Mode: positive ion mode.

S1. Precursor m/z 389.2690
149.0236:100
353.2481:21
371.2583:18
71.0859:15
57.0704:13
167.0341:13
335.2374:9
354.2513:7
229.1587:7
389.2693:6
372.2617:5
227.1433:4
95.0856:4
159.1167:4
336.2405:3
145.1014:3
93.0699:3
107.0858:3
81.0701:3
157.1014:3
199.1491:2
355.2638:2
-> The ion is C24H37O4+. Class: Steroids and steroid derivatives. May be an in-source fragment. Confidence 1.00. Retention 3.8 min.
Annotated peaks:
- 57.0704 C4H9+
- 71.0859 C5H11+
- 149.0236 C8H5O3+
- 167.0341 C8H7O4+
- 227.1433 C16H19O+
- 229.1587 C16H21O+
- 335.2374 C24H31O+ loss of 3 H2O
- 353.2481 C24H33O2+ loss of 2 H2O
- 371.2583 C24H35O3+ loss of H2O
- 389.2693 C24H37O4+ (precursor)

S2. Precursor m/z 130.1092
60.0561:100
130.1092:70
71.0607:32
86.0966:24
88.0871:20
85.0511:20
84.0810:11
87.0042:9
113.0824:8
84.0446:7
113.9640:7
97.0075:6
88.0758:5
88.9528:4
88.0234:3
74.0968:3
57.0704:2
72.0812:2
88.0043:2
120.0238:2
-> C4H12N5+; most likely C4H11N5 as [M+H]+. No structure assigned. Class: Organonitrogen compounds. Confidence 0.99. Retention 3.9 min.
Annotated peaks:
- 71.0607 C3H7N2+ loss of CH5N3
- 88.0871 C3H10N3+ loss of CH2N2
- 113.0824 C4H9N4+ loss of NH3
- 130.1092 C4H12N5+ (precursor)

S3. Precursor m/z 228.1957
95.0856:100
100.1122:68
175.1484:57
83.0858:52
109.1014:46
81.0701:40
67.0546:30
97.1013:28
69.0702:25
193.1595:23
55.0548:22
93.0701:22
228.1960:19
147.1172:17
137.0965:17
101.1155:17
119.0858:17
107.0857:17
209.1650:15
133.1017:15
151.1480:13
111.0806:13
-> The ion is C13H26NO2+. Confidence 1.00. Retention 4.0 min.
Annotated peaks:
- 55.0548 C4H7+
- 67.0546 C5H7+
- 69.0702 C5H9+
- 81.0701 C6H9+
- 83.0858 C6H11+
- 93.0701 C7H9+
- 95.0856 C7H11+
- 97.1013 C7H13+
- 100.1122 C6H14N+
- 107.0857 C8H11+
- 109.1014 C8H13+
- 111.0806 C7H11O+
- 119.0858 C9H11+
- 133.1017 C10H13+ loss of C3H13NO2
- 147.1172 C11H15+ loss of C2H11NO2
- 151.1480 C11H19+ loss of C2H7NO2
- 175.1484 C13H19+ loss of 2 H2O + NH3
- 193.1595 C13H21O+ loss of H2O + NH3
- 228.1960 C13H26NO2+ (precursor)

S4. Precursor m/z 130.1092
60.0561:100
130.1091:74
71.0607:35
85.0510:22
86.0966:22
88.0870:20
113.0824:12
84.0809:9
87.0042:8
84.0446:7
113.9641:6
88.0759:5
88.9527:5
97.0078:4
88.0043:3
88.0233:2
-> C4H12N5+; most likely C4H11N5 as [M+H]+. No structure assigned. Class: Organonitrogen compounds. Confidence 0.99. Retention 4.1 min.
Annotated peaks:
- 71.0607 C3H7N2+ loss of CH5N3
- 88.0870 C3H10N3+ loss of CH2N2
- 113.0824 C4H9N4+ loss of NH3
- 130.1091 C4H12N5+ (precursor)

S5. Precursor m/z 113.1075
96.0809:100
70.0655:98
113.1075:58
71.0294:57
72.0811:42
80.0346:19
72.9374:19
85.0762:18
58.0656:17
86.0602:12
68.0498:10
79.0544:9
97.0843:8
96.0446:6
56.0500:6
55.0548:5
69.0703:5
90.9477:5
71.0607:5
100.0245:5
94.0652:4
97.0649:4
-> The ion is C6H13N2+. Confidence 1.00. Retention 4.1 min.
Annotated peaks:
- 55.0548 C4H7+ loss of C2H6N2
- 56.0500 C3H6N+ loss of C3H7N
- 58.0656 C3H8N+ loss of C3H5N
- 68.0498 C4H6N+ loss of C2H7N
- 69.0703 C5H9+ loss of CH4N2
- 70.0655 C4H8N+ loss of C2H5N
- 71.0607 C3H7N2+ loss of C3H6
- 72.0811 C4H10N+ loss of C2H3N
- 85.0762 C4H9N2+ loss of C2H4
- 96.0809 C6H10N+ loss of NH3
- 113.1075 C6H13N2+ (precursor)

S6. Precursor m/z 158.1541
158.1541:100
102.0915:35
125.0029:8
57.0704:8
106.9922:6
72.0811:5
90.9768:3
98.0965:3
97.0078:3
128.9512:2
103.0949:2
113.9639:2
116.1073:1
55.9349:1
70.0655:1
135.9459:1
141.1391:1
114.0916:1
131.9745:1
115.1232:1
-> The ion is C9H20NO+. Confidence 1.00. Retention 4.1 min.
Annotated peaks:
- 57.0704 C4H9+
- 72.0811 C4H10N+ loss of C5H10O
- 98.0965 C6H12N+ loss of C3H8O
- 102.0915 C5H12NO+ loss of C4H8
- 116.1073 C6H14NO+ loss of C3H6
- 158.1541 C9H20NO+ (precursor)

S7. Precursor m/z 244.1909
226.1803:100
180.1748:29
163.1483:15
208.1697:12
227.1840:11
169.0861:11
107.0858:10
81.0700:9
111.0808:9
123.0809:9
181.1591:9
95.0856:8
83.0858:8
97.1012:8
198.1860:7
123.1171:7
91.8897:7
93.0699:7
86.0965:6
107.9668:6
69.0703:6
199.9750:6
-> C13H26NO3+; most likely C13H25NO3 as [M+H]+. No structure assigned. Class: Fatty Acyls. Confidence 0.94. Retention 4.2 min.
Annotated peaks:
- 69.0703 C5H9+
- 81.0700 C6H9+
- 83.0858 C6H11+
- 86.0965 C5H12N+
- 93.0699 C7H9+
- 95.0856 C7H11+
- 97.1012 C7H13+
- 107.0858 C8H11+
- 111.0808 C7H11O+
- 123.0809 C8H11O+
- 123.1171 C9H15+
- 163.1483 C12H19+ loss of CH7NO3
- 180.1748 C12H22N+ loss of CH2O2 + H2O
- 181.1591 C12H21O+ loss of CH5NO2
- 198.1860 C12H24NO+ loss of CH2O2
- 208.1697 C13H22NO+ loss of 2 H2O
- 226.1803 C13H24NO2+ loss of H2O
Chance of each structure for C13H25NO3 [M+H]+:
- 13-amino-13-oxotridecanoic acid, NC(=O)CCCCCCCCCCCC(=O)O (in silico), p=0.21
- something else, p=0.79

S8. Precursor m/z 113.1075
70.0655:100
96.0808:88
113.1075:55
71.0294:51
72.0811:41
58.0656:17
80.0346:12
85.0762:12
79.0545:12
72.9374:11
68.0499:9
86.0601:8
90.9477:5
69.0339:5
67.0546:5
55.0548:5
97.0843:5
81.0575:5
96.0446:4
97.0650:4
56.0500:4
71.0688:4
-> The ion is C6H13N2+. Confidence 1.00. Retention 4.3 min.
Annotated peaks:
- 55.0548 C4H7+ loss of C2H6N2
- 58.0656 C3H8N+ loss of C3H5N
- 67.0546 C5H7+ loss of CH6N2
- 68.0499 C4H6N+ loss of C2H7N
- 70.0655 C4H8N+ loss of C2H5N
- 72.0811 C4H10N+ loss of C2H3N
- 85.0762 C4H9N2+ loss of C2H4
- 96.0808 C6H10N+ loss of NH3
- 113.1075 C6H13N2+ (precursor)

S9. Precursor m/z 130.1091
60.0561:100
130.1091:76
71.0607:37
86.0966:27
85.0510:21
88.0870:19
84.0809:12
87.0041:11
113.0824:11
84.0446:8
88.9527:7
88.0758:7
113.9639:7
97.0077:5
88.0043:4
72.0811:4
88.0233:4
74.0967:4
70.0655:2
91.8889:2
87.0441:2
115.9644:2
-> C4H12N5+; most likely C4H11N5 as [M+H]+. No structure assigned. Class: Organonitrogen compounds. Confidence 0.98. Retention 4.4 min.
Annotated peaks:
- 71.0607 C3H7N2+ loss of CH5N3
- 88.0870 C3H10N3+ loss of CH2N2
- 113.0824 C4H9N4+ loss of NH3
- 130.1091 C4H12N5+ (precursor)

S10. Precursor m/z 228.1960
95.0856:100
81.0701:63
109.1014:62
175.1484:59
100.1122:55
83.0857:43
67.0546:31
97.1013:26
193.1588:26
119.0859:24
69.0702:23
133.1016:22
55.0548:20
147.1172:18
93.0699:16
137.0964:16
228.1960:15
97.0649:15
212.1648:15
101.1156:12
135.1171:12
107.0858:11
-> The ion is C13H26NO2+. Class: Fatty Acyls. Confidence 1.00. Retention 4.4 min.
Annotated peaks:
- 55.0548 C4H7+
- 67.0546 C5H7+
- 69.0702 C5H9+
- 81.0701 C6H9+
- 83.0857 C6H11+
- 93.0699 C7H9+
- 95.0856 C7H11+
- 97.0649 C6H9O+
- 97.1013 C7H13+
- 100.1122 C6H14N+
- 107.0858 C8H11+
- 109.1014 C8H13+
- 119.0859 C9H11+
- 133.1016 C10H13+ loss of C3H13NO2
- 135.1171 C10H15+ loss of C3H11NO2
- 147.1172 C11H15+ loss of C2H11NO2
- 175.1484 C13H19+ loss of 2 H2O + NH3
- 193.1588 C13H21O+ loss of H2O + NH3
- 212.1648 C12H22NO2+ loss of CH4
- 228.1960 C13H26NO2+ (precursor)

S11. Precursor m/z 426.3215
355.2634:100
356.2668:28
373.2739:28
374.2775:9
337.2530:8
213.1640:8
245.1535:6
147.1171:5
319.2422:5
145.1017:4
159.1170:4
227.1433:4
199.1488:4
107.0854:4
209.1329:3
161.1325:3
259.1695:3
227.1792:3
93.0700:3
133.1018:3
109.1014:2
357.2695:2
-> Putatively cholic acid (C24H40O5, [M+NH4]+): C(CC(=O)O)C(C)C1CCC2C3C(O)CC4CC(O)CCC4(C)C3CC(O)C12C. Compound class: Steroids and steroid derivatives. Retention 4.4 min.
Annotated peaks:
- 93.0700 C7H9+
- 107.0854 C8H11+
- 133.1018 C10H13+
- 145.1017 C11H13+
- 147.1171 C11H15+
- 159.1170 C12H15+
- 161.1325 C12H17+
- 199.1488 C15H19+
- 209.1329 C16H17+
- 213.1640 C16H21+
- 227.1433 C16H19O+
- 227.1792 C17H23+
- 337.2530 C24H33O+ loss of H11NO4
- 355.2634 C24H35O2+ loss of H9NO3
- 373.2739 C24H37O3+ loss of 2 H2O + NH3

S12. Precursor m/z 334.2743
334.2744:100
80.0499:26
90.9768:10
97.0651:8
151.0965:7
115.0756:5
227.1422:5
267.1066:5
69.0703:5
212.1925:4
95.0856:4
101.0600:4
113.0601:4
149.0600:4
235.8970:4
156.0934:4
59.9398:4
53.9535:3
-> The ion is C21H36NO2+. Confidence 0.94. Retention 4.5 min.
Annotated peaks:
- 69.0703 C5H9+
- 80.0499 C5H6N+
- 95.0856 C7H11+
- 97.0651 C6H9O+
- 101.0600 C5H9O2+
- 113.0601 C6H9O2+
- 115.0756 C6H11O2+
- 149.0600 C9H9O2+
- 156.0934 C12H12+•
- 334.2744 C21H36NO2+ (precursor)

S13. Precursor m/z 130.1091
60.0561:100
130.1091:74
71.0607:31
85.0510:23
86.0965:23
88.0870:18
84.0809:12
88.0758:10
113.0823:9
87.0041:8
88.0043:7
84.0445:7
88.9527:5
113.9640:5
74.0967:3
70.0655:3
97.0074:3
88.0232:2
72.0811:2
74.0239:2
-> C4H12N5+; most likely C4H11N5 as [M+H]+. No structure assigned. Class: Organonitrogen compounds. Confidence 0.99. Retention 4.6 min.
Annotated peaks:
- 71.0607 C3H7N2+ loss of CH5N3
- 88.0870 C3H10N3+ loss of CH2N2
- 113.0823 C4H9N4+ loss of NH3
- 130.1091 C4H12N5+ (precursor)

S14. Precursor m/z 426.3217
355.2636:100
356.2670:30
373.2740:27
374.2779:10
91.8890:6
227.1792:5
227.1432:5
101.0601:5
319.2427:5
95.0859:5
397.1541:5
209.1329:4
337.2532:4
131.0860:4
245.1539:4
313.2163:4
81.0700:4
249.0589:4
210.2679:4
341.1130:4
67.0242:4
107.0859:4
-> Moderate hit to cholic acid, CC(CCC(=O)O)C1CCC2C3C(O)CC4CC(O)CCC4(C)C3CC(O)C12C; C24H40O5 as [M+NH4]+. The formula is firmer than the structure. (Steroids and steroid derivatives). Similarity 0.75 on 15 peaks. Retention 4.6 min.
Annotated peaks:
- 81.0700 C6H9+
- 95.0859 C7H11+
- 101.0601 C5H9O2+
- 107.0859 C8H11+
- 131.0860 C10H11+
- 209.1329 C16H17+
- 227.1432 C16H19O+
- 227.1792 C17H23+
- 337.2532 C24H33O+ loss of H11NO4
- 355.2636 C24H35O2+ loss of H9NO3
- 373.2740 C24H37O3+ loss of 2 H2O + NH3

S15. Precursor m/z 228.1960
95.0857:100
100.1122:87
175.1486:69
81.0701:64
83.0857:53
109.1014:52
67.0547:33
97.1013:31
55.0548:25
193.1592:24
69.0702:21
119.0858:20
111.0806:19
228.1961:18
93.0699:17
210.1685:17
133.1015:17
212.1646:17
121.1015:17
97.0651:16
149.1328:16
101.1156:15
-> The ion is C13H26NO2+. Confidence 1.00. Retention 4.6 min.
Annotated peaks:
- 55.0548 C4H7+
- 67.0547 C5H7+
- 69.0702 C5H9+
- 81.0701 C6H9+
- 83.0857 C6H11+
- 93.0699 C7H9+
- 95.0857 C7H11+
- 97.0651 C6H9O+
- 97.1013 C7H13+
- 100.1122 C6H14N+
- 109.1014 C8H13+
- 111.0806 C7H11O+
- 119.0858 C9H11+
- 121.1015 C9H13+
- 133.1015 C10H13+ loss of C3H13NO2
- 149.1328 C11H17+ loss of C2H9NO2
- 175.1486 C13H19+ loss of 2 H2O + NH3
- 193.1592 C13H21O+ loss of H2O + NH3
- 212.1646 C12H22NO2+ loss of CH4
- 228.1961 C13H26NO2+ (precursor)

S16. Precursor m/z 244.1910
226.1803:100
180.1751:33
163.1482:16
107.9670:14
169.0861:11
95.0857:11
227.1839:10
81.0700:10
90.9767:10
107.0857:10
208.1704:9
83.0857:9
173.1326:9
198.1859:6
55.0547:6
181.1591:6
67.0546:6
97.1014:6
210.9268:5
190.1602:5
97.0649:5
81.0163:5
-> C13H26NO3+; most likely C13H25NO3 as [M+H]+. No structure assigned. Class: Fatty Acyls. Confidence 0.94. Retention 4.7 min.
Annotated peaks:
- 55.0547 C4H7+
- 67.0546 C5H7+
- 81.0700 C6H9+
- 83.0857 C6H11+
- 95.0857 C7H11+
- 97.0649 C6H9O+
- 97.1014 C7H13+
- 107.0857 C8H11+
- 163.1482 C12H19+ loss of CH7NO3
- 173.1326 C13H17+ loss of H9NO3
- 180.1751 C12H22N+ loss of CH2O2 + H2O
- 181.1591 C12H21O+ loss of CH5NO2
- 190.1602 C13H20N+ loss of 3 H2O
- 198.1859 C12H24NO+ loss of CH2O2
- 208.1704 C13H22NO+ loss of 2 H2O
- 226.1803 C13H24NO2+ loss of H2O
Chance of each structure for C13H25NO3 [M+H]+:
- 13-amino-13-oxotridecanoic acid, NC(=O)CCCCCCCCCCCC(=O)O (in silico), p=0.21
- something else, p=0.79

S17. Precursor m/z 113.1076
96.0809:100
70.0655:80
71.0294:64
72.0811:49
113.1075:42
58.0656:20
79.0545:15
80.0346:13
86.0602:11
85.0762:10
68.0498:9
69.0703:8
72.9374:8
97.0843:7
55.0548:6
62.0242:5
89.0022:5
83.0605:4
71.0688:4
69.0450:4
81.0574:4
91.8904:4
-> The ion is C6H13N2+. Confidence 1.00. Retention 4.7 min.
Annotated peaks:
- 55.0548 C4H7+ loss of C2H6N2
- 58.0656 C3H8N+ loss of C3H5N
- 68.0498 C4H6N+ loss of C2H7N
- 69.0703 C5H9+ loss of CH4N2
- 70.0655 C4H8N+ loss of C2H5N
- 72.0811 C4H10N+ loss of C2H3N
- 83.0605 C4H7N2+ loss of C2H6
- 85.0762 C4H9N2+ loss of C2H4
- 96.0809 C6H10N+ loss of NH3
- 113.1075 C6H13N2+ (precursor)

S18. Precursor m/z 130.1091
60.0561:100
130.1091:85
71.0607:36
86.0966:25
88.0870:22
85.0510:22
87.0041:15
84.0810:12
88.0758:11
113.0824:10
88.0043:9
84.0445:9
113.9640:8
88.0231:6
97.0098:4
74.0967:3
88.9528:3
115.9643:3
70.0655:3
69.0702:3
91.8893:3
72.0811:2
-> C4H12N5+; most likely C4H11N5 as [M+H]+. No structure assigned. Class: Organonitrogen compounds. Confidence 0.98. Retention 4.7 min.
Annotated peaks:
- 71.0607 C3H7N2+ loss of CH5N3
- 88.0870 C3H10N3+ loss of CH2N2
- 113.0824 C4H9N4+ loss of NH3
- 130.1091 C4H12N5+ (precursor)

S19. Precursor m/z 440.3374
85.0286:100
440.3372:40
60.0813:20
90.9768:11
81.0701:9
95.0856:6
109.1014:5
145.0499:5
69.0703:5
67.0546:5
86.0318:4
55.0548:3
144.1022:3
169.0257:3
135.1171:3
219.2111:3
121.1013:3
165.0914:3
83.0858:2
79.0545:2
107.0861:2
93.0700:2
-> Lipid: CAR 18:2;O (C25H45NO5, [M+H]+). Retention 4.8 min.
Annotated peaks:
- 60.0813 C3H10N+
- 67.0546 C5H7+
- 69.0703 C5H9+
- 81.0701 C6H9+
- 85.0286 C4H5O2+
- 95.0856 C7H11+
- 109.1014 C8H13+
- 145.0499 C6H9O4+
- 440.3372 C25H46NO5+ (precursor)

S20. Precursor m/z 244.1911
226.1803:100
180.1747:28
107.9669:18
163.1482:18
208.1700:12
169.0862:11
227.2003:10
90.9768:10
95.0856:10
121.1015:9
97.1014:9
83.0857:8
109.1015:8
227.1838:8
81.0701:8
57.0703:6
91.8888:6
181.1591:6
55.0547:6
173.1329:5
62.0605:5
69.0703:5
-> C13H26NO3+; most likely C13H25NO3 as [M+H]+. No structure assigned. Class: Fatty Acyls. Confidence 0.94. Retention 4.9 min.
Annotated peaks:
- 55.0547 C4H7+
- 57.0703 C4H9+
- 62.0605 C2H8NO+
- 69.0703 C5H9+
- 81.0701 C6H9+
- 83.0857 C6H11+
- 95.0856 C7H11+
- 97.1014 C7H13+
- 109.1015 C8H13+
- 121.1015 C9H13+
- 163.1482 C12H19+ loss of CH7NO3
- 173.1329 C13H17+ loss of H9NO3
- 180.1747 C12H22N+ loss of CH2O2 + H2O
- 181.1591 C12H21O+ loss of CH5NO2
- 208.1700 C13H22NO+ loss of 2 H2O
- 226.1803 C13H24NO2+ loss of H2O
Chance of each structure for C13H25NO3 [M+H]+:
- 13-amino-13-oxotridecanoic acid, NC(=O)CCCCCCCCCCCC(=O)O (in silico), p=0.21
- something else, p=0.79

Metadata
Source: Homo sapiens
Acquired on: Q Exactive
Preparation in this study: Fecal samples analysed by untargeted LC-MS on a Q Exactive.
Clinical group: inflammatory bowel disease
Material: feces
Data set: IBD Stool Samples Metabolomics
